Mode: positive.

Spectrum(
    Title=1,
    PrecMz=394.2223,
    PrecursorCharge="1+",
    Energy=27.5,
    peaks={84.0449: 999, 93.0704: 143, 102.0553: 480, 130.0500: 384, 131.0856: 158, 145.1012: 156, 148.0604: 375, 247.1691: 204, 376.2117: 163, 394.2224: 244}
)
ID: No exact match. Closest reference: FA 16:3 amide of glutamic acid ([M+H]+ 380.2431), shifted by +13.9793 (+O -H2). 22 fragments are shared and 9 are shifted. That gives C21H31NO6 ([M+H]+). Likely change: CH2 oxidized to a carbonyl. The scaffold is a hypothesis.
Peak assignments: 84.0449 C4H6NO+; 93.0704 C7H9+; 102.0553 C4H8NO2+; 130.0500 C5H8NO3+; 131.0856 C10H11+; 145.1012 C11H13+; 148.0604 C5H10NO4+; 247.1691 C16H23O2+; 376.2117 C21H30NO5+; 394.2224 C21H32NO6+ precursor

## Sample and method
Species named by the depositors: Marchantia polymorpha
Instrument: Q Exactive
Title: Reference metabolome of Marchantia polymorpha, several tissues, redundant spectra removed
